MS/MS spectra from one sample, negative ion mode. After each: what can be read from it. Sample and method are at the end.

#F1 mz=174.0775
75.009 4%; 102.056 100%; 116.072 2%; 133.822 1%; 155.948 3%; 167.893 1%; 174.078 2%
C7H12NO4-; most likely C7H13NO4 as [M-H]-. No structure assigned. Confidence 0.98. RT 46.4 min. CE 37.
Peak formulas, by exact mass: 75.009 = C2H3O3- (C5H9NO lost); 102.056 = C4H8NO2- (C3H4O2 lost); 174.078 = C7H12NO4- precursor

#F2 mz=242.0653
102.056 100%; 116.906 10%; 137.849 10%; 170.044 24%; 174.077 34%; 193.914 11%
C8H13NNaO6-; most likely C7H13NO4 as [M-H+HCOONa]-. No structure assigned. Class: Carboxylic acids and derivatives. This ion alone may not settle the call. Confidence 0.92. RT 46.0 min. CE 37.
Peak formulas, by exact mass: 102.056 = C4H8NO2-; 170.044 = C5H9NNaO4- (C3H4O2 lost); 174.077 = C7H12NO4- (CHNaO2 lost)

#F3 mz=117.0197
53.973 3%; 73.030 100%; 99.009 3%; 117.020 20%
Ion formula C4H5O4-; adduct and structure open. Confidence 1.00. RT 48.4 min. CE 37.
Peak formulas, by exact mass: 73.030 = C3H5O2- (CO2 lost); 117.020 = C4H5O4- precursor

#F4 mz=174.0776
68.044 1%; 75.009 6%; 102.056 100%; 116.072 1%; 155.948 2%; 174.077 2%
C7H12NO4-; most likely C7H13NO4 as [M-H]-. No structure assigned. Confidence 0.98. RT 45.5 min. CE 37.
Peak formulas, by exact mass: 75.009 = C2H3O3- (C5H9NO lost); 102.056 = C4H8NO2- (C3H4O2 lost); 174.077 = C7H12NO4- precursor

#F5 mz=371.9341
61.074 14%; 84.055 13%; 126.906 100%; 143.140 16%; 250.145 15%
No annotation. RT 46.7 min. CE 37.

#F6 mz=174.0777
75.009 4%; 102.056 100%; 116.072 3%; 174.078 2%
C7H12NO4-; most likely C7H13NO4 as [M-H]-. No structure assigned. Class: Carboxylic acids and derivatives. Confidence 0.98. RT 48.4 min. CE 37.
Peak formulas, by exact mass: 75.009 = C2H3O3- (C5H9NO lost); 102.056 = C4H8NO2- (C3H4O2 lost); 174.078 = C7H12NO4- precursor

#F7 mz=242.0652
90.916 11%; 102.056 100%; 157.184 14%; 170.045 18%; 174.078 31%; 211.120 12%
C8H13NNaO6-; most likely C7H13NO4 as [M-H+HCOONa]-. No structure assigned. Class: Carboxylic acids and derivatives. This ion alone may not settle the call. Confidence 0.92. RT 47.7 min. CE 37.
Peak formulas, by exact mass: 102.056 = C4H8NO2-; 170.045 = C5H9NNaO4- (C3H4O2 lost); 174.078 = C7H12NO4- (CHNaO2 lost)

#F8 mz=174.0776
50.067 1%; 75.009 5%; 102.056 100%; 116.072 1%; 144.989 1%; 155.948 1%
C7H12NO4-; most likely C7H13NO4 as [M-H]-. No structure assigned. Class: Carboxylic acids and derivatives. Confidence 0.98. RT 44.3 min. CE 37.
Peak formulas, by exact mass: 75.009 = C2H3O3- (C5H9NO lost); 102.056 = C4H8NO2- (C3H4O2 lost)

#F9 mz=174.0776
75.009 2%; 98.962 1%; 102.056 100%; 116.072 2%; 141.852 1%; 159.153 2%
C7H12NO4-; most likely C7H13NO4 as [M-H]-. No structure assigned. Confidence 0.98. RT 48.0 min. CE 37.
Peak formulas, by exact mass: 102.056 = C4H8NO2- (C3H4O2 lost)

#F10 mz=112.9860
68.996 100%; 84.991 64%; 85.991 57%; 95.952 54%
C2F3O2-; most likely C2HF3O2 as [M-H]-. No structure assigned. Confidence 0.99. RT 47.4 min. CE 37.
Peak formulas, by exact mass: 68.996 = CF3- (CO2 lost); 84.991 = CF3O- (CO lost)
Candidates for C2HF3O2 [M-H]-, with the chance of each: Trifluoroacetic acid, O=C(O)C(F)(F)F: 0.41; 2,2-difluoro-2-hydroxyacetyl fluoride, O=C(F)C(O)(F)F: 0.15; fluoro 2,2-difluoroacetate, O=C(OF)C(F)F: 0.04; other: 0.40

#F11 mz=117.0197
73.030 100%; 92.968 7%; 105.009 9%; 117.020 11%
C4H5O4-; most likely C4H6O4 as [M-H]-. No structure assigned. Confidence 0.98. RT 44.7 min. CE 37.
Peak formulas, by exact mass: 73.030 = C3H5O2- (CO2 lost); 117.020 = C4H5O4- precursor
Candidates for C4H6O4 [M-H]-, with the chance of each: Succinic acid, O=C(O)CCC(=O)O: 0.41; Methylmalonic acid, CC(C(=O)O)C(=O)O: 0.05; CC(O)C(=O)C(=O)O: 0.05; other: 0.49

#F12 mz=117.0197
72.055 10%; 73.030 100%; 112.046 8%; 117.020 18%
C4H5O4-; most likely C4H6O4 as [M-H]-. No structure assigned. Confidence 0.93. RT 47.2 min. CE 37.
Peak formulas, by exact mass: 73.030 = C3H5O2- (CO2 lost); 117.020 = C4H5O4- precursor
Candidates for C4H6O4 [M-H]-, with the chance of each: Succinic acid, O=C(O)CCC(=O)O: 0.08; CC(O)C(=O)C(=O)O: 0.08; Methylmalonic acid, CC(C(=O)O)C(=O)O: 0.03; other: 0.81

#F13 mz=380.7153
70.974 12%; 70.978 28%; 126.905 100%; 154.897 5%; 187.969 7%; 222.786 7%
No annotation. RT 44.1 min. CE 37.

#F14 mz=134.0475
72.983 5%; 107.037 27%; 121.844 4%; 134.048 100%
C5H4N5-; most likely C5H5N5 as [M-H]-. No structure assigned. Confidence 0.98. RT 48.7 min. CE 37.
Peak formulas, by exact mass: 107.037 = C4H3N4- (HCN lost); 134.048 = C5H4N5- precursor
Candidates for C5H5N5 [M-H]-, with the chance of each: Adenine, Nc1nc[nH]c2ncnc1-2: 0.48; 1H-Pyrazolo[3,4-d]pyrimidin-4-amine, Nc1ncnc2[nH]ncc12: 0.04; other: 0.48

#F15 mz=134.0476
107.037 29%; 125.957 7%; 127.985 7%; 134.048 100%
C5H4N5-; most likely C5H5N5 as [M-H]-. No structure assigned. Confidence 0.94. RT 47.6 min. CE 37.
Peak formulas, by exact mass: 107.037 = C4H3N4- (HCN lost); 134.048 = C5H4N5- precursor
Candidates for C5H5N5 [M-H]-, with the chance of each: Adenine, Nc1nc[nH]c2ncnc1-2: 0.48; 1H-Pyrazolo[3,4-d]pyrimidin-4-amine, Nc1ncnc2[nH]ncc12: 0.04; other: 0.48

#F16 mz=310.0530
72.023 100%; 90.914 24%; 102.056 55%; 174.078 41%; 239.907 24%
No confident match or formula. RT 48.2 min. CE 37.

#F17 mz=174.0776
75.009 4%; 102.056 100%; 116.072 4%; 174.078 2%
C7H12NO4-; most likely C7H13NO4 as [M-H]-. No structure assigned. Confidence 0.98. RT 48.8 min. CE 37.
Peak formulas, by exact mass: 75.009 = C2H3O3- (C5H9NO lost); 102.056 = C4H8NO2- (C3H4O2 lost); 174.078 = C7H12NO4- precursor

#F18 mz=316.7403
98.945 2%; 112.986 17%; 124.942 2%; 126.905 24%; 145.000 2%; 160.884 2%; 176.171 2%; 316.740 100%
Unknown. RT 44.6 min. CE 37.

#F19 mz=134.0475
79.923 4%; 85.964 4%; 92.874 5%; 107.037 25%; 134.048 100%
C5H4N5-; most likely C5H5N5 as [M-H]-. No structure assigned. Confidence 0.96. RT 47.8 min. CE 37.
Peak formulas, by exact mass: 107.037 = C4H3N4- (HCN lost); 134.048 = C5H4N5- precursor
Candidates for C5H5N5 [M-H]-, with the chance of each: Adenine, Nc1nc[nH]c2ncnc1-2: 0.48; 1H-Pyrazolo[3,4-d]pyrimidin-4-amine, Nc1ncnc2[nH]ncc12: 0.04; other: 0.48

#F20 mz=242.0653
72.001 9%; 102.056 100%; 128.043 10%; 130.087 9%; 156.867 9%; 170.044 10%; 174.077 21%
C8H13NNaO6-; most likely C7H13NO4 as [M-H+HCOONa]-. No structure assigned. This ion alone may not settle the call. Confidence 0.92. RT 44.3 min. CE 37.
Peak formulas, by exact mass: 102.056 = C4H8NO2-; 130.087 = C6H12NO2-; 170.044 = C5H9NNaO4- (C3H4O2 lost); 174.077 = C7H12NO4- (CHNaO2 lost)

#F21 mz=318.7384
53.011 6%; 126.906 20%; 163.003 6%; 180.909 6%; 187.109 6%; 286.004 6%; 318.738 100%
No annotation. RT 47.4 min. CE 37.

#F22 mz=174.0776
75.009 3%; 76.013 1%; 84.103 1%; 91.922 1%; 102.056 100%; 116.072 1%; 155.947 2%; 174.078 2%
C7H12NO4-; most likely C7H13NO4 as [M-H]-. No structure assigned. Confidence 0.98. RT 47.2 min. CE 37.
Peak formulas, by exact mass: 102.056 = C4H8NO2- (C3H4O2 lost); 174.078 = C7H12NO4- precursor

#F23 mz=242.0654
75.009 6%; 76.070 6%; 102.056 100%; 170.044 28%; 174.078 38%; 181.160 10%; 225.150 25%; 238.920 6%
C8H13NNaO6-; most likely C7H13NO4 as [M-H+HCOONa]-. No structure assigned. This ion alone may not settle the call. Confidence 0.92. RT 48.5 min. CE 37.
Peak formulas, by exact mass: 75.009 = C2H3O3-; 102.056 = C4H8NO2-; 170.044 = C5H9NNaO4- (C3H4O2 lost); 174.078 = C7H12NO4- (CHNaO2 lost)

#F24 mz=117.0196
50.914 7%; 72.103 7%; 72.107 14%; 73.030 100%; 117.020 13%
Ion formula C4H5O4-; adduct and structure open. Confidence 1.00. RT 48.9 min. CE 37.
Peak formulas, by exact mass: 73.030 = C3H5O2- (CO2 lost); 117.020 = C4H5O4- precursor

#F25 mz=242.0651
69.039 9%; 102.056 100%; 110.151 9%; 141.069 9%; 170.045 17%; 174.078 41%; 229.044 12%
C8H13NNaO6-; most likely C7H13NO4 as [M-H+HCOONa]-. No structure assigned. Class: Carboxylic acids and derivatives. This ion alone may not settle the call. Confidence 0.92. RT 45.6 min. CE 37.
Peak formulas, by exact mass: 102.056 = C4H8NO2-; 170.045 = C5H9NNaO4- (C3H4O2 lost); 174.078 = C7H12NO4- (CHNaO2 lost)

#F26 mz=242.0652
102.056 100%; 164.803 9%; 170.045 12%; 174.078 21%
C8H13NNaO6-; most likely C7H13NO4 as [M-H+HCOONa]-. No structure assigned. This ion alone may not settle the call. Confidence 0.92. RT 48.1 min. CE 37.
Peak formulas, by exact mass: 102.056 = C4H8NO2-; 174.078 = C7H12NO4- (CHNaO2 lost)

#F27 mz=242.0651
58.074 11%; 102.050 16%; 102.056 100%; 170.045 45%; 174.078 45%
C8H13NNaO6-; most likely C7H13NO4 as [M-H+HCOONa]-. No structure assigned. This ion alone may not settle the call. Confidence 0.92. RT 45.2 min. CE 37.
Peak formulas, by exact mass: 102.056 = C4H8NO2-; 170.045 = C5H9NNaO4- (C3H4O2 lost); 174.078 = C7H12NO4- (CHNaO2 lost)

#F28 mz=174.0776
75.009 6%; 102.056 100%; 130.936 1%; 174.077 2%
C7H12NO4-; most likely C7H13NO4 as [M-H]-. No structure assigned. Class: Carboxylic acids and derivatives. Confidence 0.93. RT 47.6 min. CE 37.
Peak formulas, by exact mass: 75.009 = C2H3O3- (C5H9NO lost); 102.056 = C4H8NO2- (C3H4O2 lost); 174.077 = C7H12NO4- precursor

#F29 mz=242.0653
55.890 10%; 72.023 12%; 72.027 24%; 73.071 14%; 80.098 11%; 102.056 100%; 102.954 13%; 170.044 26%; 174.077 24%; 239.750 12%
C8H13NNaO6-; most likely C7H13NO4 as [M-H+HCOONa]-. No structure assigned. This ion alone may not settle the call. Confidence 0.92. RT 46.4 min. CE 37.
Peak formulas, by exact mass: 102.056 = C4H8NO2-; 170.044 = C5H9NNaO4- (C3H4O2 lost); 174.077 = C7H12NO4- (CHNaO2 lost)

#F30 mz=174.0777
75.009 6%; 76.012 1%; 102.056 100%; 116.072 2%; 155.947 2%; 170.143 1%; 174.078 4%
Ion formula C7H12NO4-; adduct and structure open. Confidence 1.00. RT 45.1 min. CE 37.
Peak formulas, by exact mass: 75.009 = C2H3O3- (C5H9NO lost); 102.056 = C4H8NO2- (C3H4O2 lost); 174.078 = C7H12NO4- precursor

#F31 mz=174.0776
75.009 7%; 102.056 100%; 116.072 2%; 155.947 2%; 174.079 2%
C7H12NO4-; most likely C7H13NO4 as [M-H]-. No structure assigned. Confidence 0.98. RT 44.7 min. CE 37.
Peak formulas, by exact mass: 75.009 = C2H3O3- (C5H9NO lost); 102.056 = C4H8NO2- (C3H4O2 lost); 174.079 = C7H12NO4- precursor

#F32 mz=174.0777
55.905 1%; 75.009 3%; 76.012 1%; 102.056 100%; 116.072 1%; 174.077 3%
C7H12NO4-; most likely C7H13NO4 as [M-H]-. No structure assigned. Confidence 0.98. RT 46.8 min. CE 37.
Peak formulas, by exact mass: 102.056 = C4H8NO2- (C3H4O2 lost); 174.077 = C7H12NO4- precursor

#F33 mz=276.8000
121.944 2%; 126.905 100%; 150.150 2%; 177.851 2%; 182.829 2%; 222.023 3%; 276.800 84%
Unassigned. RT 45.9 min. CE 37.

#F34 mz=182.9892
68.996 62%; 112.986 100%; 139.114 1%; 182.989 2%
Ion formula C3HF6O2-; adduct and structure open. Confidence 0.94. RT 48.4 min. CE 37.
Peak formulas, by exact mass: 68.996 = CF3-; 112.986 = C2F3O2- (CHF3 lost); 182.989 = C3HF6O2- precursor

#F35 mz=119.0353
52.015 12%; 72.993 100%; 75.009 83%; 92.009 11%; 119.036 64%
Ion formula C4H7O4-; adduct and structure open. Confidence 1.00. RT 48.6 min. CE 37.
Peak formulas, by exact mass: 72.993 = C2HO3- (C2H6O lost); 75.009 = C2H3O3- (C2H4O lost); 119.036 = C4H7O4- precursor

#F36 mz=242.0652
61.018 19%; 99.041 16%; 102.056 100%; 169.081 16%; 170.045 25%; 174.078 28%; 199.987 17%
C8H13NNaO6-; most likely C7H13NO4 as [M-H+HCOONa]-. No structure assigned. Class: Carboxylic acids and derivatives. This ion alone may not settle the call. Confidence 0.92. RT 44.7 min. CE 37.
Peak formulas, by exact mass: 102.056 = C4H8NO2-; 174.078 = C7H12NO4- (CHNaO2 lost)

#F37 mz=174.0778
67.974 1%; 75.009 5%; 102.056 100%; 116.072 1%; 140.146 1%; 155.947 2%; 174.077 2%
C7H12NO4-; most likely C7H13NO4 as [M-H]-. No structure assigned. Confidence 0.98. RT 46.0 min. CE 37.
Peak formulas, by exact mass: 75.009 = C2H3O3- (C5H9NO lost); 102.056 = C4H8NO2- (C3H4O2 lost); 174.077 = C7H12NO4- precursor

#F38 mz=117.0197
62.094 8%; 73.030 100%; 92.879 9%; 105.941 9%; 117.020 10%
C4H5O4-; most likely C4H6O4 as [M-H]-. No structure assigned. Confidence 0.98. RT 45.5 min. CE 37.
Peak formulas, by exact mass: 73.030 = C3H5O2- (CO2 lost); 117.020 = C4H5O4- precursor
Candidates for C4H6O4 [M-H]-, with the chance of each: Succinic acid, O=C(O)CCC(=O)O: 0.36; 2-(2-hydroxyoxiran-2-yl)acetic acid, O=C(O)CC1(O)CO1: 0.07; Methylmalonic acid, CC(C(=O)O)C(=O)O: 0.05; other: 0.52

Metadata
Species: Mus musculus
Instrument: Thermo Q Exactive Plus Orbitrap
Time: 60 min after glutamine
Material: primary hepatocytes
Treatment: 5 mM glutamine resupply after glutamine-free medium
Genotype: wild type
This injection: chromatography: Other; HILICpak VT50 2D column (150 mm x 2.0 mm, 5 µm particle size, Shodex, Japan)
Study: GLS2KO vs WT mouse hepatocytes
